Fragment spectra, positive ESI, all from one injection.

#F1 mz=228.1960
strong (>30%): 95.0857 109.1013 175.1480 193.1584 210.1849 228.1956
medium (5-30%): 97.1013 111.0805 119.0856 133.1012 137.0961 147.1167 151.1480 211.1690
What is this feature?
The ion is C13H26NO2+. Estimated probability 1.00. RT = 24.4 min.
Assigned peaks: 228.1956 precursor; 211.1690 C13H23O2+; 210.1849 C13H24NO+; 193.1584 C13H21O+; 175.1480 C13H19+; 151.1480 C11H19+; 147.1167 C11H15+; 133.1012 C10H13+; 119.0856 C9H11+; 111.0805 C7H11O+; 109.1013 C8H13+; 97.1013 C7H13+; 95.0857 C7H11+

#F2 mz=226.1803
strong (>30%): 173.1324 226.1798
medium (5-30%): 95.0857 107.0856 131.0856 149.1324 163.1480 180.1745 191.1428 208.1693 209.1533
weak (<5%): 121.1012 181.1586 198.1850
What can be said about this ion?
The ion is C13H24NO2+. Estimated probability 1.00. RT = 24.4 min.
Assigned peaks: 226.1798 precursor; 209.1533 C13H21O2+; 208.1693 C13H22NO+; 198.1850 C12H24NO+; 191.1428 C13H19O+; 181.1586 C12H21O+; 180.1745 C12H22N+; 173.1324 C13H17+; 163.1480 C12H19+; 149.1324 C11H17+; 131.0856 C10H11+; 121.1012 C9H13+; 107.0856 C8H11+; 95.0857 C7H11+

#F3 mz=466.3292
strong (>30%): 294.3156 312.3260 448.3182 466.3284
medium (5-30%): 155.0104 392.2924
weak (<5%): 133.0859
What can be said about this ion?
Likely formula C23H48NO6P ([M+H]+, ion C23H49NO6P+). Estimated probability 0.98. RT = 24.6 min.
Assigned peaks: 466.3284 precursor; 448.3182 C23H47NO5P+; 392.2924 C20H43NO4P+; 312.3260 C20H42NO+; 294.3156 C20H40N+; 155.0104 C3H8O5P+

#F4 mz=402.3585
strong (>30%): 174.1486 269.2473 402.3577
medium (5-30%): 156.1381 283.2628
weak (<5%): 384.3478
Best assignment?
Likely formula C23H47NO4 ([M+H]+, ion C23H48NO4+). Estimated probability 0.98. RT = 24.9 min.
Assigned peaks: 402.3577 precursor; 384.3478 C23H46NO3+; 283.2628 C18H35O2+; 269.2473 C17H33O2+; 174.1486 C9H20NO2+; 156.1381 C9H18NO+

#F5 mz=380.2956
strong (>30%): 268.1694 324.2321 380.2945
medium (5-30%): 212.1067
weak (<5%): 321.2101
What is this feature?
Likely formula C26H37NO ([M+H]+, ion C26H38NO+). Estimated probability 0.92. RT = 24.9 min.
Assigned peaks: 380.2945 precursor; 324.2321 C22H30NO+; 268.1694 C18H22NO+; 212.1067 C14H14NO+
Structure candidates for C26H37NO [M+H]+, most likely first: 2-phenyl-N-(2,4,6-tritert-butylphenyl)acetamide, CC(C)(C)c1cc(C(C)(C)C)c(NC(=O)Cc2ccccc2)c(C(C)(C)C)c1 (22%); Cc1ccc(C(=O)Nc2c(C(C)(C)C)cc(C(C)(C)C)cc2C(C)(C)C)cc1 (in silico) (4%); none of these (74%)

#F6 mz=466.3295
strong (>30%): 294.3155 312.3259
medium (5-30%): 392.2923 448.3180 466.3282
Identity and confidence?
Likely formula C23H48NO6P ([M+H]+, ion C23H49NO6P+). Estimated probability 0.98. RT = 25.6 min.
Assigned peaks: 466.3282 precursor; 448.3180 C23H47NO5P+; 392.2923 C20H43NO4P+; 312.3259 C20H42NO+; 294.3155 C20H40N+

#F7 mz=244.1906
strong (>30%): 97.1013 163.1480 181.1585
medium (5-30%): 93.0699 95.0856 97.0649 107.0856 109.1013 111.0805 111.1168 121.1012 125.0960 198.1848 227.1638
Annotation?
The ion is C13H26NO3+. Estimated probability 1.00. RT = 25.7 min.
Assigned peaks: 227.1638 C13H23O3+; 198.1848 C12H24NO+; 181.1585 C12H21O+; 163.1480 C12H19+; 125.0960 C8H13O+; 121.1012 C9H13+; 111.1168 C8H15+; 111.0805 C7H11O+; 109.1013 C8H13+; 107.0856 C8H11+; 97.1013 C7H13+; 97.0649 C6H9O+; 95.0856 C7H11+; 93.0699 C7H9+

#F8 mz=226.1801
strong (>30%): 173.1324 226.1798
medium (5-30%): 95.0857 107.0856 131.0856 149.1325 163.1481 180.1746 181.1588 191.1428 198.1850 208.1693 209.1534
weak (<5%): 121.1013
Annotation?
The ion is C13H24NO2+. Estimated probability 1.00. RT = 25.8 min.
Assigned peaks: 226.1798 precursor; 209.1534 C13H21O2+; 208.1693 C13H22NO+; 198.1850 C12H24NO+; 191.1428 C13H19O+; 181.1588 C12H21O+; 180.1746 C12H22N+; 173.1324 C13H17+; 163.1481 C12H19+; 149.1325 C11H17+; 131.0856 C10H11+; 121.1013 C9H13+; 107.0856 C8H11+; 95.0857 C7H11+

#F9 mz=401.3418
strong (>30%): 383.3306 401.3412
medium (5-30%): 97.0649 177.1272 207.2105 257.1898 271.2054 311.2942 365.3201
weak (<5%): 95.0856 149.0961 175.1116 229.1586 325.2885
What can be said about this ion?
Formula C27H44O2, ion [M+H]+. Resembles 7-alpha-hydroxy-4-cholesten-3-one (CC(C)CCCC(C)C1CCC2C3C(O)CC4=CC(=O)CCC4(C)C3CCC12C) but not peak for peak; possibly an isomer. Alternative with the same formula: 7alpha-Hydroxy-4-cholesten-3-one (CC(C)CCCC(C)C1CCC2C3C(O)C=C4CC(=O)CCC4(C)C3CCC12C). RT = 28.6 min.
Assigned peaks: 401.3412 precursor; 383.3306 C27H43O+; 365.3201 C27H41+; 325.2885 C24H37+; 271.2054 C19H27O+; 257.1898 C18H25O+; 229.1586 C16H21O+; 207.2105 C15H27+; 177.1272 C12H17O+; 175.1116 C12H15O+; 149.0961 C10H13O+; 97.0649 C6H9O+; 95.0856 C7H11+

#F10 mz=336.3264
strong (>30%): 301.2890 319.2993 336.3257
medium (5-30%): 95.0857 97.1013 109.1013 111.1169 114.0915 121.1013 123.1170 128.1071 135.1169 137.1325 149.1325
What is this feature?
The ion is C22H42NO+. Estimated probability 0.99. RT = 29.3 min.
Assigned peaks: 336.3257 precursor; 319.2993 C22H39O+; 301.2890 C22H37+; 149.1325 C11H17+; 137.1325 C10H17+; 135.1169 C10H15+; 128.1071 C7H14NO+; 123.1170 C9H15+; 121.1013 C9H13+; 114.0915 C6H12NO+; 111.1169 C8H15+; 109.1013 C8H13+; 97.1013 C7H13+; 95.0857 C7H11+

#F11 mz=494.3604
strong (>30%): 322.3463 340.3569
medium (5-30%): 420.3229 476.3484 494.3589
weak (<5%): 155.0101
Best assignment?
Lipid LPE O-20:1 (C25H52NO6P, [M+H]+); chains and positions are not fixed. Estimated probability 0.91. RT = 31.7 min.
Assigned peaks: 494.3589 precursor; 476.3484 C25H51NO5P+; 420.3229 C22H47NO4P+; 340.3569 C22H46NO+; 322.3463 C22H44N+; 155.0101 C3H8O5P+

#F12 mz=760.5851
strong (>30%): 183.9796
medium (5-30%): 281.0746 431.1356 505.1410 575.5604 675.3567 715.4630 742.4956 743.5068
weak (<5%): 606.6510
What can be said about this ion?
The ion is C42H83NO8P+. Estimated probability 0.94. RT = 31.8 min

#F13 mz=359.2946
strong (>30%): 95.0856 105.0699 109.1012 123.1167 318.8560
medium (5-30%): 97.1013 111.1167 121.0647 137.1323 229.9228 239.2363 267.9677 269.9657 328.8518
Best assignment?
The ion is C24H39O2+. Estimated probability 0.99. RT = 31.9 min.
Assigned peaks: 239.2363 C16H31O+; 137.1323 C10H17+; 123.1167 C9H15+; 121.0647 C8H9O+; 111.1167 C8H15+; 109.1012 C8H13+; 105.0699 C8H9+; 97.1013 C7H13+; 95.0856 C7H11+
Structure candidates, most likely first: 1-Phenyloctadecane-1,3-dione, CCCCCCCCCCCCCCCC(=O)CC(=O)c1ccccc1 as [M+H]+ (13%); [(2R)-2-hydroxy-2-phenylethyl] hexadecanoate, CCCCCCCCCCCCCCCC(=O)OCC(O)c1ccccc1 as [M+H-H2O]+ (4%); (4-ethenylphenyl) hexadecanoate, C=Cc1ccc(OC(=O)CCCCCCCCCCCCCCC)cc1 as [M+H]+ (3%); [(Z)-2-phenylethenyl] hexadecanoate, CCCCCCCCCCCCCCCC(=O)OC=Cc1ccccc1 as [M+H]+ (in silico) (3%); none of these (77%)

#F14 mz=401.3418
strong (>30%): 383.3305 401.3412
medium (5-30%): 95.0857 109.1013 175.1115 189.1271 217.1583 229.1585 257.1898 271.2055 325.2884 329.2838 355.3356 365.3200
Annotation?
The ion is C27H45O2+. Estimated probability 1.00. RT = 32.0 min.
Assigned peaks: 401.3412 precursor; 383.3305 C27H43O+; 365.3200 C27H41+; 355.3356 C26H43+; 329.2838 C23H37O+; 325.2884 C24H37+; 271.2055 C19H27O+; 257.1898 C18H25O+; 229.1585 C16H21O+; 217.1583 C15H21O+; 189.1271 C13H17O+; 175.1115 C12H15O+; 109.1013 C8H13+; 95.0857 C7H11+

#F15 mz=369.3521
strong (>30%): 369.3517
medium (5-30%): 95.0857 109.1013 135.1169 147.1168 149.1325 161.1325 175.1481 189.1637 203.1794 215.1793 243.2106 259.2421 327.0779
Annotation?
The ion is C27H45+. Estimated probability 1.00. RT = 32.0 min.
Assigned peaks: 369.3517 precursor; 259.2421 C19H31+; 243.2106 C18H27+; 215.1793 C16H23+; 203.1794 C15H23+; 189.1637 C14H21+; 175.1481 C13H19+; 161.1325 C12H17+; 149.1325 C11H17+; 147.1168 C11H15+; 135.1169 C10H15+; 109.1013 C8H13+; 95.0857 C7H11+

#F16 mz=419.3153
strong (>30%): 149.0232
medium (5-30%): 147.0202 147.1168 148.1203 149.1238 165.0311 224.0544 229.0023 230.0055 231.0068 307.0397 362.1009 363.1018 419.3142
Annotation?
Likely formula C26H42O4 ([M+H]+, ion C26H43O4+). Estimated probability 0.97. RT = 33.8 min.
Assigned peaks: 419.3142 precursor; 149.0232 C8H5O3+; 147.1168 C11H15+
Structure candidates for C26H42O4 [M+H]+, most likely first: Diisononyl phthalate, CC(C)CCCCCCOC(=O)c1ccccc1C(=O)OCCCCCCC(C)C (30%); Octyl decyl phthalate, CCCCCCCCCCOC(=O)c1ccccc1C(=O)OCCCCCCCC (6%); Dinonyl phthalate, CCCCCCCCCOC(=O)c1ccccc1C(=O)OCCCCCCCCC (4%); Di(2-nonyl) phthalate, CCCCCCCC(C)OC(=O)c1ccccc1C(=O)OC(C)CCCCCCC (3%); none of these (57%)

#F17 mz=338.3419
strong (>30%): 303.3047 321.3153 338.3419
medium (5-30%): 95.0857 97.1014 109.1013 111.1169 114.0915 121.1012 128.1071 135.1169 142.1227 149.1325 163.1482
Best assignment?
Likely formula C22H43NO ([M+H]+, ion C22H44NO+). Likely class: Fatty Acyls. Estimated probability 0.97. RT = 34.2 min.
Assigned peaks: 338.3419 precursor; 321.3153 C22H41O+; 303.3047 C22H39+; 163.1482 C12H19+; 149.1325 C11H17+; 142.1227 C8H16NO+; 135.1169 C10H15+; 128.1071 C7H14NO+; 121.1012 C9H13+; 114.0915 C6H12NO+; 111.1169 C8H15+; 109.1013 C8H13+; 97.1014 C7H13+; 95.0857 C7H11+

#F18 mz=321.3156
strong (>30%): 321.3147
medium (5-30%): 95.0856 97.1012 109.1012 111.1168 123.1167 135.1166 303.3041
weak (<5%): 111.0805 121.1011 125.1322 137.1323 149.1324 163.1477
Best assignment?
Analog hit: Lactobacillic acid | CCCCCCC1CC1CCCCCCCCCC(=O)O | [M+H-H2O]+ | delta +42.0470 | +C3H6. That gives C22H41O+. RT = 34.4 min.
Assigned peaks: 321.3147 precursor; 303.3041 C22H39+; 163.1477 C12H19+; 149.1324 C11H17+; 137.1323 C10H17+; 135.1166 C10H15+; 125.1322 C9H17+; 123.1167 C9H15+; 121.1011 C9H13+; 111.1168 C8H15+; 111.0805 C7H11O+; 109.1012 C8H13+; 97.1012 C7H13+; 95.0856 C7H11+

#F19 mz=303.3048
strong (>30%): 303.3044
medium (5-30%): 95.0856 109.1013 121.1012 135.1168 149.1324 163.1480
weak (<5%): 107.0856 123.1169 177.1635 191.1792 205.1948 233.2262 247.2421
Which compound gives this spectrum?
The ion is C22H39+. Estimated probability 1.00. RT = 34.7 min.
Assigned peaks: 303.3044 precursor; 247.2421 C18H31+; 233.2262 C17H29+; 205.1948 C15H25+; 191.1792 C14H23+; 177.1635 C13H21+; 163.1480 C12H19+; 149.1324 C11H17+; 135.1168 C10H15+; 123.1169 C9H15+; 121.1012 C9H13+; 109.1013 C8H13+; 107.0856 C8H11+; 95.0856 C7H11+
Structure candidates for C22H38 [M+H]+, most likely first: CCC=CCC=CCC=CCC=CCCCCCCCCC (in silico) (11%); none of these (89%)

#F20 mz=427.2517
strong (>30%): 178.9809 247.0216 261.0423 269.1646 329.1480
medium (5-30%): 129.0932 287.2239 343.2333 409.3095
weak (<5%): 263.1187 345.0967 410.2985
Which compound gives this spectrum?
Not annotated. RT = 34.8 min

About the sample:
Organism or sample type: Homo sapiens
Mass spectrometer: LTQ Orbitrap Velos
Treatment: pandemic H1N1 influenza virus (Cal04)
Strain: Calu-3
Time: 0 h
Extract: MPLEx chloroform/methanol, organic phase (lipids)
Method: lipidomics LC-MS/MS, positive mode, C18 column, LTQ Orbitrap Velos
Material: cultured lung cells, lipid extract
Data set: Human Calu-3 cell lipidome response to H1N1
Tags: omics, lipidomics, H7N9
Repository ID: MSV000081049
